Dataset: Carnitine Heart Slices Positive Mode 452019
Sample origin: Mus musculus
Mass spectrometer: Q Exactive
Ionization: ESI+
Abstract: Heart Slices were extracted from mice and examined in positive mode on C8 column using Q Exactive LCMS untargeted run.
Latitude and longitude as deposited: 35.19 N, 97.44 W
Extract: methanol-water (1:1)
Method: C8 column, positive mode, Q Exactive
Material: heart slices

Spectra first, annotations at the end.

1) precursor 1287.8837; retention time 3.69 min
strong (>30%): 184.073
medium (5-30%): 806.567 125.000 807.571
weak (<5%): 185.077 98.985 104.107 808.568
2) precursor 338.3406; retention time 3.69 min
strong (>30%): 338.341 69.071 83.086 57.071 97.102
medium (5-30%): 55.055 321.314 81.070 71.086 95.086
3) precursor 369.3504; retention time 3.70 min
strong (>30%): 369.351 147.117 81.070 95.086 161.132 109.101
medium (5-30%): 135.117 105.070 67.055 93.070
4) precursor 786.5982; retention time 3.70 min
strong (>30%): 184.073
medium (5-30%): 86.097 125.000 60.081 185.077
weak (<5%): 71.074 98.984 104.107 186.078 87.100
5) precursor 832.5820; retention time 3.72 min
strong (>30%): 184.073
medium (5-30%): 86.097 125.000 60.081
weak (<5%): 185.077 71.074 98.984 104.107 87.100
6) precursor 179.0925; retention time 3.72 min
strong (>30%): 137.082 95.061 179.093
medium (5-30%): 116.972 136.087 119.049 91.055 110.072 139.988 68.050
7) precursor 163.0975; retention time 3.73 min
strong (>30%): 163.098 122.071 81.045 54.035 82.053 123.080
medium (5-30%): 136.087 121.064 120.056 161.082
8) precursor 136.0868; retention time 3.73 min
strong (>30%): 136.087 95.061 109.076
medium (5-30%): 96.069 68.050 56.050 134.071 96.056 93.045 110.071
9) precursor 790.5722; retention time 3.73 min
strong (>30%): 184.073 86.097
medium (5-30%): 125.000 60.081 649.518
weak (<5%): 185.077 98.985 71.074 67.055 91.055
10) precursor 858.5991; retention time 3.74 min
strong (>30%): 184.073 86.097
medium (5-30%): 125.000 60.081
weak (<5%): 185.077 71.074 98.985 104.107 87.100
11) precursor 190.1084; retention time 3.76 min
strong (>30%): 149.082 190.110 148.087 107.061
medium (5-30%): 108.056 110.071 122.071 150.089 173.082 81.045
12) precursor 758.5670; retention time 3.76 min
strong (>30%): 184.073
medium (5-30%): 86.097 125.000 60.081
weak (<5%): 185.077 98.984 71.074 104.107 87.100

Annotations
1 (1287.8837): No annotation.
2 (338.3406): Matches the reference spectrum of FA 22:1 amide: C22H43NO, ion [M+H]+. Double-bond position and branching are not determined.
Fragment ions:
m/z 55.055 C4H7+
m/z 57.071 C4H9+
m/z 69.071 C5H9+
m/z 71.086 C5H11+
m/z 81.070 C6H9+
m/z 83.086 C6H11+
m/z 95.086 C7H11+
m/z 97.102 C7H13+
m/z 338.341 C22H44NO+ precursor
3 (369.3504): The ion is C27H45+.
Fragment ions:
m/z 67.055 C5H7+
m/z 81.070 C6H9+
m/z 93.070 C7H9+
m/z 95.086 C7H11+
m/z 105.070 C8H9+
m/z 109.101 C8H13+
m/z 135.117 C10H15+
m/z 147.117 C11H15+
m/z 161.132 C12H17+
m/z 369.351 C27H45+ precursor
4 (786.5982): Lipid: PC 36:2 (C44H84NO8P, [M+H]+).
Fragment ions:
m/z 60.081 C3H10N+
m/z 86.097 C5H12N+
m/z 125.000 C2H6O4P+
m/z 184.073 C5H15NO4P+
5 (832.5820): Level 3: PC 40:7 | C48H82NO8P | [M+H]+. Sum composition; the individual chains are not resolved.
Fragment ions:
m/z 60.081 C3H10N+
m/z 86.097 C5H12N+
m/z 125.000 C2H6O4P+
m/z 184.073 C5H15NO4P+
6 (179.0925): The ion is C8H11N4O+.
Ranked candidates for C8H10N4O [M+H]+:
5-methyl-3-[(4-methylpyrazol-1-yl)methyl]-1,2,4-oxadiazole, Cc1cnn(Cc2noc(C)n2)c1 7%
5-methyl-3-[(5-methylpyrazol-1-yl)methyl]-1,2,4-oxadiazole, Cc1nc(Cn2nccc2C)no1 5%
none of these 88%
Fragment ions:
m/z 68.050 C4H6N+
m/z 95.061 C5H7N2+ (loss of C3H4N2O)
m/z 110.072 C5H8N3+ (loss of C3H3NO)
m/z 136.087 C7H10N3+ (loss of HNCO)
m/z 137.082 C6H9N4+ (loss of C2H2O)
m/z 179.093 C8H11N4O+ precursor
7 (163.0975): The ion is C8H11N4+.
Fragment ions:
m/z 54.035 C3H4N+
m/z 81.045 C4H5N2+ (loss of C4H6N2)
m/z 120.056 C6H6N3+ (loss of C2H5N)
m/z 121.064 C6H7N3+•
m/z 122.071 C6H8N3+ (loss of C2H3N)
m/z 123.080 C6H9N3+•
m/z 136.087 C7H10N3+ (loss of HCN)
m/z 163.098 C8H11N4+ precursor
8 (136.0868): The ion is C7H10N3+.
Fragment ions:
m/z 56.050 C3H6N+ (loss of C4H4N2)
m/z 68.050 C4H6N+ (loss of C3H4N2)
m/z 93.045 C5H5N2+ (loss of C2H5N)
m/z 95.061 C5H7N2+ (loss of C2H3N)
m/z 96.056 C4H6N3+ (loss of C3H4)
m/z 109.076 C6H9N2+ (loss of HCN)
m/z 110.071 C5H8N3+ (loss of C2H2)
m/z 136.087 C7H10N3+ precursor
9 (790.5722): [M+H]+ of PC O-38:7, C46H80NO7P (rule-based lipid annotation).
Fragment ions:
m/z 60.081 C3H10N+
m/z 86.097 C5H12N+
m/z 125.000 C2H6O4P+
m/z 184.073 C5H15NO4P+
m/z 649.518 C36H74O7P+
10 (858.5991): Level 3: PC 42:8 | C50H84NO8P | [M+H]+.
Fragment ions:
m/z 60.081 C3H10N+
m/z 86.097 C5H12N+
m/z 125.000 C2H6O4P+
m/z 184.073 C5H15NO4P+
11 (190.1084): The ion is C9H12N5+.
Fragment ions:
m/z 81.045 C4H5N2+
m/z 107.061 C6H7N2+ (loss of C3H5N3)
m/z 108.056 C5H6N3+ (loss of C4H6N2)
m/z 110.071 C5H8N3+ (loss of C4H4N2)
m/z 122.071 C6H8N3+ (loss of C3H4N2)
m/z 148.087 C8H10N3+ (loss of CH2N2)
m/z 149.082 C7H9N4+ (loss of C2H3N)
m/z 190.110 C9H12N5+ precursor
12 (758.5670): Fragments are those of a phosphatidylcholine. Mass fits PC 34:2, C42H80NO8P, as [M+H]+. Sum composition; the individual chains are not resolved.
Fragment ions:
m/z 60.081 C3H10N+
m/z 86.097 C5H12N+
m/z 125.000 C2H6O4P+
m/z 184.073 C5H15NO4P+
